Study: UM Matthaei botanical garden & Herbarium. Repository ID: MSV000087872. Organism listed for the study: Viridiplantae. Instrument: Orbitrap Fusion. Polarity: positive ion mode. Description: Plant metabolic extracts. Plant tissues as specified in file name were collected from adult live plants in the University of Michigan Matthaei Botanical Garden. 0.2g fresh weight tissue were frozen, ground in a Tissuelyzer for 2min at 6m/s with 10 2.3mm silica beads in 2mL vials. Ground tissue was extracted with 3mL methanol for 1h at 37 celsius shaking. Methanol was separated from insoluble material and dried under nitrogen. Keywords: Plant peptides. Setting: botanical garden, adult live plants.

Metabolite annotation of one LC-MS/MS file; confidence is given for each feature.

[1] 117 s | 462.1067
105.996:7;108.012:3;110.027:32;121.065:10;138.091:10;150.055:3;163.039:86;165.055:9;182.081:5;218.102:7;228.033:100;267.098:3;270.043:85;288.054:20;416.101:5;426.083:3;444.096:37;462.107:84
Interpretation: Ion formula C18H24NO11S+; adduct and structure open.
Annotated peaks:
462.107 C18H24NO11S+ precursor
444.096 C18H22NO10S+ loss of H2O
416.101 C17H22NO9S+ loss of CH2O2
288.054 C11H14NO6S+
270.043 C11H12NO5S+
228.033 C9H10NO4S+
218.102 C9H16NO5+
182.081 C9H12NO3+
165.055 C9H9O3+
163.039 C9H7O3+
138.091 C8H12NO+
121.065 C8H9O+
110.027 C2H8NO2S+
105.996 C2H4NO2S+

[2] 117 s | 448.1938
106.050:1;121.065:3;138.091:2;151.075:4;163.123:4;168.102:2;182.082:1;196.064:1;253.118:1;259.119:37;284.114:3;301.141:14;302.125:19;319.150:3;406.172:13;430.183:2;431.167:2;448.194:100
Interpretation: Likely formula C19H25N7O6 ([M+H]+, ion C19H26N7O6+). Likely class: Carboxylic acids and derivatives.
Annotated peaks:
448.194 C19H26N7O6+ precursor
431.167 C19H23N6O6+ loss of NH3
430.183 C19H24N7O5+ loss of H2O
406.172 C18H24N5O6+ loss of CH2N2
302.125 C14H16N5O3+
301.141 C14H17N6O2+
259.119 C13H15N4O2+
168.102 C9H14NO2+
163.123 C10H15N2+
151.075 C9H11O2+
138.091 C8H12NO+
121.065 C8H9O+
Chance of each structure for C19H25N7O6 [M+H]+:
NC1=NC2NCC(CNc3ccc(C(=O)NC(CCC(=O)O)C(=O)O)cc3)NC2C(=O)N1 (0.07)
NC1(CNc2ccc(C(=O)NC(CCC(=O)O)C(=O)O)cc2)NC(=O)C2=C(NCCN2)N1 (0.03)
something else (0.90)

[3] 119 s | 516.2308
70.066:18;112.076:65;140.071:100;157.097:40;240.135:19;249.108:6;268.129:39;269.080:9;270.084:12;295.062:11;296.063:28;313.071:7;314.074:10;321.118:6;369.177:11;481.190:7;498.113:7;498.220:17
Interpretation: Likely formula C21H33N5O10 ([M+H]+, ion C21H34N5O10+). Likely class: Polypeptides.
Annotated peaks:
498.220 C21H32N5O9+ loss of H2O
321.118 C13H21O9+
314.074 C10H12N5O7+
296.063 C10H10N5O6+
270.084 C9H12N5O5+
269.080 C16H13O4+
268.129 C12H18N3O4+
249.108 C9H17N2O6+
240.135 C11H18N3O3+
157.097 C7H13N2O2+
140.071 C7H10NO2+
112.076 C6H10NO+
70.066 C4H8N+
Chance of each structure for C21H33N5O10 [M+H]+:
CC(=O)N1CCCC1C(=O)NC(CCC(N)=O)C(=O)NC(C(=O)NC(CCC(=O)O)C(=O)O)C(C)O (in silico) (0.19)
something else (0.81)

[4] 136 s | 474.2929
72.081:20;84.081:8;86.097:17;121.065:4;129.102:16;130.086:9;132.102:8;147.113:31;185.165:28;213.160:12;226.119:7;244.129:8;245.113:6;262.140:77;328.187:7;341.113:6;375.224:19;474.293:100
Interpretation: Likely formula C21H39N5O7 ([M+H]+, ion C21H40N5O7+). Likely class: Polypeptides.
Annotated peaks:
474.293 C21H40N5O7+ precursor
375.224 C16H31N4O6+ loss of C5H9NO
328.187 C15H26N3O5+
262.140 C10H20N3O5+
245.113 C10H17N2O5+
244.129 C10H18N3O4+
226.119 C10H16N3O3+
213.160 C11H21N2O2+
185.165 C10H21N2O+
147.113 C6H15N2O2+
132.102 C6H14NO2+
130.086 C6H12NO2+
129.102 C6H13N2O+
121.065 C8H9O+
86.097 C5H12N+
84.081 C5H10N+
72.081 C4H10N+

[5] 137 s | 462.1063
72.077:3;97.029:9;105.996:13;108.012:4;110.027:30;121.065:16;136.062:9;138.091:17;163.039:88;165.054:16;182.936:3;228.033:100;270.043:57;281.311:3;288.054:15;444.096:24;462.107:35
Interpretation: Likely formula C18H23NO11S ([M+H]+, ion C18H24NO11S+).
Annotated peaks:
462.107 C18H24NO11S+ precursor
444.096 C18H22NO10S+ loss of H2O
288.054 C11H14NO6S+
270.043 C11H12NO5S+
228.033 C9H10NO4S+
165.054 C9H9O3+
163.039 C9H7O3+
138.091 C8H12NO+
121.065 C8H9O+
110.027 C2H8NO2S+
105.996 C2H4NO2S+
97.029 C5H5O2+

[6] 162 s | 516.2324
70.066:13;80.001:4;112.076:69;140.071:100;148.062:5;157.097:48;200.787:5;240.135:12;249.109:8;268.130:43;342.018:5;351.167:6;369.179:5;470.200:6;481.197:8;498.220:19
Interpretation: Likely formula C21H33N5O10 ([M+H]+, ion C21H34N5O10+). Likely class: Polypeptides.
Annotated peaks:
498.220 C21H32N5O9+ loss of H2O
351.167 C16H23N4O5+
268.130 C12H18N3O4+
249.109 C9H17N2O6+
240.135 C11H18N3O3+
157.097 C7H13N2O2+
148.062 C6H6N5+
140.071 C7H10NO2+
112.076 C6H10NO+
70.066 C4H8N+
Chance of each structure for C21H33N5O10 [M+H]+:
CC(=O)N1CCCC1C(=O)NC(CCC(N)=O)C(=O)NC(C(=O)NC(CCC(=O)O)C(=O)O)C(C)O (in silico) (0.19)
something else (0.81)

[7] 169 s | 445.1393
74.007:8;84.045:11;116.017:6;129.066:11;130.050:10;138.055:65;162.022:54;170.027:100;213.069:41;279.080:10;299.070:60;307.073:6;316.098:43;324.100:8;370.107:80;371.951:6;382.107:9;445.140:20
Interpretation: Likely formula C17H24N4O8S ([M+H]+, ion C17H25N4O8S+). Likely class: Carboxylic acids and derivatives.
Annotated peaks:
445.140 C17H25N4O8S+ precursor
382.107 C16H20N3O6S+ loss of CH5NO2
370.107 C15H20N3O6S+ loss of C2H5NO2
316.098 C14H20O6S+•
299.070 C12H15N2O5S+
279.080 C13H15N2O3S+
213.069 C9H13N2O2S+
170.027 C7H8NO2S+
162.022 C5H8NO3S+
138.055 C7H8NO2+
130.050 C5H8NO3+
129.066 C5H9N2O2+
116.017 C4H6NOS+
84.045 C4H6NO+
74.007 C2H4NS+
Chance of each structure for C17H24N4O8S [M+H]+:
NC(CCC(=O)NC(CSCCCN1C(=O)C=CC1=O)C(=O)NCC(=O)O)C(=O)O (in silico) (0.15)
CC1=CC(=O)N(CCSCC(NC(=O)CCC(N)C(=O)O)C(=O)NCC(=O)O)C1=O (in silico) (0.03)
something else (0.82)

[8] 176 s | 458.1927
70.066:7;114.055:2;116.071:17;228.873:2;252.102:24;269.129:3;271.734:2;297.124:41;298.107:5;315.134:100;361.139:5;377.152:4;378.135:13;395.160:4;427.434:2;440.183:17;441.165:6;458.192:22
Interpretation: Likely formula C23H27N3O7 ([M+H]+, ion C23H28N3O7+). Likely class: Carboxylic acids and derivatives.
Annotated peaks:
458.192 C23H28N3O7+ precursor
441.165 C23H25N2O7+ loss of NH3
440.183 C23H26N3O6+ loss of H2O
395.160 C22H23N2O5+ loss of CH5NO2
378.135 C22H20NO5+ loss of CH8N2O2
361.139 C18H21N2O6+ loss of C5H7NO
315.134 C17H19N2O4+
298.107 C17H16NO4+
297.124 C17H17N2O3+
252.102 C16H14NO2+
116.071 C5H10NO2+
70.066 C4H8N+
Chance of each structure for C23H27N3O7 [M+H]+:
NC(Cc1ccc(O)c(-c2cc(CC(N)C(=O)N3CCCC3C(=O)O)ccc2O)c1)C(=O)O (in silico) (0.15)
something else (0.85)

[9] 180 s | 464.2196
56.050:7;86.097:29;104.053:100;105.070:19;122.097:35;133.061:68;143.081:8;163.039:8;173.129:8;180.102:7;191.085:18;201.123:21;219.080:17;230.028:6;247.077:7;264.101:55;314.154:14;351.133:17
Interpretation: Likely formula C18H33N5O7S ([M+H]+, ion C18H34N5O7S+). Likely class: Polypeptides.
Annotated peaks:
351.133 C12H23N4O6S+
314.154 C14H24N3O3S+
264.101 C9H18N3O4S+
230.028 C12H8NO2S+
191.085 C7H15N2O2S+
180.102 C10H14NO2+
173.129 C8H17N2O2+
163.039 C9H7O3+
143.081 C6H11N2O2+
133.061 C4H9N2O3+
122.097 C8H12N+
105.070 C8H9+
104.053 C4H10NS+
86.097 C5H12N+
56.050 C3H6N+
Chance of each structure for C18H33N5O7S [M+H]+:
CCC(C)C(N)C(=O)NC(CO)C(=O)NC(CCSC)C(=O)NC(CC(N)=O)C(=O)O (in silico) (0.13)
something else (0.87)

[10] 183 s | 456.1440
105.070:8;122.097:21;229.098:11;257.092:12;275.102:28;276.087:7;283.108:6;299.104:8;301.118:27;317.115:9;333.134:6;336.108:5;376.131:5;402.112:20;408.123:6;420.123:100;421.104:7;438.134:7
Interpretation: Formula C20H18FN7O5 ([M+H]+), rings plus double bonds: 15. No structure assigned.
Annotated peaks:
438.134 C20H17FN7O4+ loss of H2O
420.123 C20H15FN7O3+ loss of 2 H2O
408.123 C19H15FN7O3+ loss of CH4O2
402.112 C20H13FN7O2+ loss of 3 H2O
301.118 C16H17N2O4+
283.108 C16H15N2O3+
276.087 C14H14NO5+
257.092 C14H13N2O3+
122.097 C8H12N+

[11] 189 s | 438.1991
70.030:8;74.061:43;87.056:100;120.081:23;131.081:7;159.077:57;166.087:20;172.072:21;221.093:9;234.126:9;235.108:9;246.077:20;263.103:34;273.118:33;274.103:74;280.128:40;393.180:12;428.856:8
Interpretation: Likely formula C19H27N5O7 ([M+H]+, ion C19H28N5O7+). Likely class: Polypeptides.
Annotated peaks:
263.103 C13H15N2O4+
246.077 C13H12NO4+
235.108 C12H15N2O3+
221.093 C11H13N2O3+
172.072 C6H10N3O3+
166.087 C9H12NO2+
159.077 C6H11N2O3+
131.081 C5H11N2O2+
120.081 C8H10N+
87.056 C3H7N2O+
74.061 C3H8NO+
70.030 C3H4NO+
Chance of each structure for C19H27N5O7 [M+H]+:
CC(O)C(N)C(=O)NCC(=O)NC(CC(N)=O)C(=O)NC(Cc1ccccc1)C(=O)O (in silico) (0.16)
something else (0.84)

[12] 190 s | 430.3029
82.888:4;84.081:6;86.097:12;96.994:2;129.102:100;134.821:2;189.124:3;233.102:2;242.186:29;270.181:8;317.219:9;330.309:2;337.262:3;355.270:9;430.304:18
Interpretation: Likely formula C20H39N5O5 ([M+H]+, ion C20H40N5O5+). Likely class: Polypeptides.
Annotated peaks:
430.304 C20H40N5O5+ precursor
355.270 C18H35N4O3+ loss of C2H5NO2
317.219 C14H29N4O4+
270.181 C13H24N3O3+
242.186 C12H24N3O2+
129.102 C6H13N2O+
86.097 C5H12N+
84.081 C5H10N+

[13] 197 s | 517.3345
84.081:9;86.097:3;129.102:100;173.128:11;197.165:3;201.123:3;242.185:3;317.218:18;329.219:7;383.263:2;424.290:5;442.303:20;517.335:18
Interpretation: Likely formula C23H44N6O7 ([M+H]+, ion C23H45N6O7+).
Annotated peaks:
517.335 C23H45N6O7+ precursor
442.303 C21H40N5O5+ loss of C2H5NO2
329.219 C15H29N4O4+
317.218 C14H29N4O4+
173.128 C8H17N2O2+
129.102 C6H13N2O+
84.081 C5H10N+

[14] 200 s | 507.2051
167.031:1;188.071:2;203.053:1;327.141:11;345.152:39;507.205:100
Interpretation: Likely formula C20H36O13 ([M+Na]+, ion C20H36NaO13+).
Annotated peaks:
507.205 C20H36NaO13+ precursor
345.152 C14H26NaO8+
327.141 C14H24NaO7+

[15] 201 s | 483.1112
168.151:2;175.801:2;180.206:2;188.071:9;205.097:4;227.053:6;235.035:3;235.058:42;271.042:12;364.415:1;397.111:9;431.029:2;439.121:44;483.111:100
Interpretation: Likely formula C19H24O13 ([M+Na]+, ion C19H24NaO13+).
Annotated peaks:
483.111 C19H24NaO13+ precursor
439.121 C18H24NaO11+ loss of CO2
397.111 C16H22NaO10+ loss of C3H2O3
271.042 C9H12NaO8+
235.058 C10H12NaO5+
227.053 C8H12NaO6+

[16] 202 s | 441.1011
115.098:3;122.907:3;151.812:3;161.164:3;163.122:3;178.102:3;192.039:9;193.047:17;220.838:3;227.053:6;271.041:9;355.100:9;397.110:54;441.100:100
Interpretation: Likely formula C17H22O12 ([M+Na]+, ion C17H22NaO12+). Likely class: Organooxygen compounds.
Annotated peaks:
441.100 C17H22NaO12+ precursor
397.110 C16H22NaO10+ loss of CO2
355.100 C14H20NaO9+ loss of C3H2O3
227.053 C8H12NaO6+
193.047 C8H10NaO4+
192.039 C8H9NaO4+•
Chance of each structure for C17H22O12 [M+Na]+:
COc1cc(O)cc(OC)c1OC1OC(COC(=O)CC(=O)O)C(O)C(O)C1O (in silico) (0.13)
COc1cc(OC2OC(COC(=O)CC(=O)O)C(O)C(O)C2O)cc(OC)c1O (in silico) (0.11)
something else (0.76)

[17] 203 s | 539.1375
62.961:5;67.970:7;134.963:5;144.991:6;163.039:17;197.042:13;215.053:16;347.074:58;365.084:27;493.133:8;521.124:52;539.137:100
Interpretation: Likely formula C22H28O14 ([M+Na]+, ion C22H28NaO14+).
Annotated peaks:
539.137 C22H28NaO14+ precursor
493.133 C21H26NaO12+ loss of CH2O2
347.074 C15H16NaO8+
215.053 C7H12NaO6+
197.042 C7H10NaO5+
163.039 C9H7O3+
Chance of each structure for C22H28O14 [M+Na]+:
O=C(C=Cc1ccc(OC2OC(CO)C(O)C(O)C2O)c(O)c1)OC1CC(O)(C(=O)O)CC(O)C1O (0.06)
4-O-(4-O-glucopyranosylcaffeoyl)quinic acid, O=C(C=Cc1ccc(OC2OC(CO)C(O)C(O)C2O)c(O)c1)OC1C(O)CC(O)(C(=O)O)CC1O (0.06)
O=C(C=Cc1ccc(O)c(OC2OC(CO)C(O)C(O)C2O)c1)OC1C(O)CC(O)(C(=O)O)CC1O (0.04)
something else (0.84)

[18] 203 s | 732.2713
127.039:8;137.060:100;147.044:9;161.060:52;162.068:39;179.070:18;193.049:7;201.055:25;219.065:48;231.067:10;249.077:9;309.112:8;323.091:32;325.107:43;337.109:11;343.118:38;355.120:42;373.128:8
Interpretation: Ion formula C32H46NO18+; adduct and structure open.
Annotated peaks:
355.120 C23H17NO3+•
343.118 C19H19O6+
337.109 C20H17O5+
325.107 C19H17O5+
323.091 C19H15O5+
309.112 C19H17O4+
219.065 C12H11O4+
201.055 C12H9O3+
193.049 C10H9O4+
179.070 C10H11O3+
162.068 C10H10O2+•
161.060 C10H9O2+
147.044 C9H7O2+
137.060 C8H9O2+
127.039 C6H7O3+

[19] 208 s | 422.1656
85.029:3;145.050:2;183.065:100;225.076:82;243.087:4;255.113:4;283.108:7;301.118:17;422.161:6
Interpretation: Likely formula C17H24O11 ([M+NH4]+, ion C17H28NO11+). Likely class: Organooxygen compounds.
Annotated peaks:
243.087 C11H15O6+
225.076 C11H13O5+
183.065 C9H11O4+

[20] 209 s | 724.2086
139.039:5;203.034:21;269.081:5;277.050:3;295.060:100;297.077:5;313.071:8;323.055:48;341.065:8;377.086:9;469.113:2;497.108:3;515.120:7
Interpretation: Likely formula C32H34O18 ([M+NH4]+, ion C32H38NO18+).
Annotated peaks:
515.120 C25H23O12+
377.086 C18H17O9+
341.065 C18H13O7+
323.055 C18H11O6+
313.071 C17H13O6+
297.077 C17H13O5+
295.060 C17H11O5+
269.081 C16H13O4+
203.034 C11H7O4+
139.039 C7H7O3+
Chance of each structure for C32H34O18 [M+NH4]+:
O=C(OC1CC(O)(C(=O)O)CC(O)C1O)C1=Cc2cc(O)c(O)cc2C(c2ccc(O)c(O)c2)C1C(=O)OC1CC(O)(C(=O)O)CC(O)C1O (0.22)
O=C(C=Cc1cc(O)c2c(c1)C(C(=O)OC1CC(O)(C(=O)O)CC(O)C1O)C(c1ccc(O)c(O)c1)O2)OC1CC(O)(C(=O)O)CC(O)C1O (0.06)
O=C(C=Cc1ccc(O)c2c1C(C(=O)OC1CC(O)(C(=O)O)CC(O)C1O)C(c1ccc(O)c(O)c1)O2)OC1CC(O)(C(=O)O)CC(O)C1O (0.04)
O=C(C=Cc1cc(O)c2c(c1)C(c1ccc(O)c(O)c1)C(C(=O)OC1CC(O)(C(=O)O)CC(O)C1O)O2)OC1CC(O)(C(=O)O)CC(O)C1O (0.04)
something else (0.64)

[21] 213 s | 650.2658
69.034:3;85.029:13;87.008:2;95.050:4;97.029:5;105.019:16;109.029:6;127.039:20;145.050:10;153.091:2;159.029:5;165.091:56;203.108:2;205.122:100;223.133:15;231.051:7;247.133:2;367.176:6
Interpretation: Likely formula C28H40O16 ([M+NH4]+, ion C28H44NO16+).
Annotated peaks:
367.176 C19H27O7+
231.051 C9H11O7+
223.133 C13H19O3+
205.122 C13H17O2+
165.091 C10H13O2+
159.029 C6H7O5+
145.050 C6H9O4+
127.039 C6H7O3+
109.029 C6H5O2+
105.019 C3H5O4+
97.029 C5H5O2+
95.050 C6H7O+
85.029 C4H5O2+

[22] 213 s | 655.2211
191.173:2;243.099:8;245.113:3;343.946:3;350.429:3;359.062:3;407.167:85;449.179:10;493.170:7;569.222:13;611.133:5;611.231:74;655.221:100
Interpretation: Likely formula C28H40O16 ([M+Na]+, ion C28H40NaO16+).
Annotated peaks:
655.221 C28H40NaO16+ precursor
611.231 C27H40NaO14+ loss of CO2
569.222 C25H38NaO13+ loss of C3H2O3
493.170 C22H30NaO11+
449.179 C21H30NaO9+
407.167 C19H28NaO8+
243.099 C13H16NaO3+

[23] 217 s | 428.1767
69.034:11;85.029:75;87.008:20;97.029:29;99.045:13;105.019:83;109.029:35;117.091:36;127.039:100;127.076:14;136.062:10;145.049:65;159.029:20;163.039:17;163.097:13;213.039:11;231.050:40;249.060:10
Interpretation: Likely formula C16H26O12 ([M+NH4]+, ion C16H30NO12+).
Annotated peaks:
249.060 C9H13O8+
231.050 C9H11O7+
213.039 C9H9O6+
163.097 C7H15O4+
163.039 C9H7O3+
159.029 C6H7O5+
145.049 C6H9O4+
127.076 C7H11O2+
127.039 C6H7O3+
117.091 C6H13O2+
109.029 C6H5O2+
105.019 C3H5O4+
99.045 C5H7O2+
97.029 C5H5O2+
87.008 C3H3O3+
85.029 C4H5O2+
69.034 C4H5O+

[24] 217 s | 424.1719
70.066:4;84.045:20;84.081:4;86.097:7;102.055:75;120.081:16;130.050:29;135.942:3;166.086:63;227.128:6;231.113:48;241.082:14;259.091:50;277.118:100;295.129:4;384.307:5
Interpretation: Likely formula C19H25N3O8 ([M+H]+, ion C19H26N3O8+).
Annotated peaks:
277.118 C14H17N2O4+
241.082 C10H13N2O5+
231.113 C13H15N2O2+
227.128 C12H19O4+
166.086 C9H12NO2+
130.050 C5H8NO3+
120.081 C8H10N+
102.055 C4H8NO2+
86.097 C5H12N+
84.045 C4H6NO+
70.066 C4H8N+
Chance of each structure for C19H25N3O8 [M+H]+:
Glu-Glu-Phe, NC(CCC(=O)O)C(=O)NC(CCC(=O)O)C(=O)NC(Cc1ccccc1)C(=O)O (0.23)
Glu-Phe-Glu, NC(CCC(=O)O)C(=O)NC(Cc1ccccc1)C(=O)NC(CCC(=O)O)C(=O)O (0.06)
something else (0.71)

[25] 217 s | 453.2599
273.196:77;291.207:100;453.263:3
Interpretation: Likely formula C23H36N2O7 ([M+H]+, ion C23H37N2O7+). Likely class: Fatty Acyls.
Annotated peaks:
453.263 C23H37N2O7+ precursor
291.207 C17H27N2O2+
273.196 C17H25N2O+
Chance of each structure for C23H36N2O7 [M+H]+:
CC(CCCCCC(=O)N1CCCC1c1cccnc1)OC1OC(CO)C(O)C(O)C1O (in silico) (0.15)
CCCCCC(CC(=O)N1CCCC1c1cccnc1)OC1OC(CO)C(O)C(O)C1O (in silico) (0.05)
something else (0.80)

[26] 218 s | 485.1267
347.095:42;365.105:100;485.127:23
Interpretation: Ion formula C19H26NaO13+; adduct and structure open.
Annotated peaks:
485.127 C19H26NaO13+ precursor
365.105 C12H22NaO11+
347.095 C12H20NaO10+

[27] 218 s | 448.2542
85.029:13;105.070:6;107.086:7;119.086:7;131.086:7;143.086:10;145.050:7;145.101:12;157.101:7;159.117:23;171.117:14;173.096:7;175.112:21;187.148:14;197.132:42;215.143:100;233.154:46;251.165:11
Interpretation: Ion formula C21H38NO9+; adduct and structure open. Likely class: Prenol lipids.
Annotated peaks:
251.165 C15H23O3+
233.154 C15H21O2+
215.143 C15H19O+
197.132 C15H17+
187.148 C14H19+
175.112 C12H15O+
173.096 C12H13O+
171.117 C13H15+
159.117 C12H15+
157.101 C12H13+
145.101 C11H13+
145.050 C6H9O4+
143.086 C11H11+
131.086 C10H11+
119.086 C9H11+
107.086 C8H11+
105.070 C8H9+
85.029 C4H5O2+

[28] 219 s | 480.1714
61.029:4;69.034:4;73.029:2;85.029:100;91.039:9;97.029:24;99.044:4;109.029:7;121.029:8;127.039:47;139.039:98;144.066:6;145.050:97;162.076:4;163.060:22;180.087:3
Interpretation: Level 3: related to the [M+NH4]+ ion of Orcinol gentiobioside, Cc1cc(O)cc(OC2OC(COC3OC(CO)C(O)C(O)C3O)C(O)C(O)C2O)c1, with +O -H2 (+13.9793 Da). Ion C19H30NO13+, neutral C19H26O13. Probably CH2 oxidized to a carbonyl; the site is not known. The link is tentative.
Annotated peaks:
163.060 C6H11O5+
145.050 C6H9O4+
139.039 C7H7O3+
127.039 C6H7O3+
121.029 C7H5O2+
109.029 C6H5O2+
97.029 C5H5O2+
85.029 C4H5O2+
69.034 C4H5O+
61.029 C2H5O2+

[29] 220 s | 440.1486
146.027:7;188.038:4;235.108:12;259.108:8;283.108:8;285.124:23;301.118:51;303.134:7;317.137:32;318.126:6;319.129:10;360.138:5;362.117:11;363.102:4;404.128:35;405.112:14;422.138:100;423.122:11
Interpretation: Likely formula C19H25N3O7S ([M+H]+, ion C19H26N3O7S+).
Annotated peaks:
423.122 C19H23N2O7S+ loss of NH3
422.138 C19H24N3O6S+ loss of H2O
405.112 C19H21N2O6S+ loss of H2O + NH3
404.128 C19H22N3O5S+ loss of 2 H2O
362.117 C17H20N3O4S+ loss of C2H6O3
360.138 C18H22N3O3S+ loss of CH4O4
319.129 C16H19N2O5+
317.137 C16H19N3O4+•
303.134 C16H19N2O4+
301.118 C16H17N2O4+
285.124 C16H17N2O3+
283.108 C16H15N2O3+
259.108 C14H15N2O3+
235.108 C12H15N2O3+
146.027 C5H8NO2S+
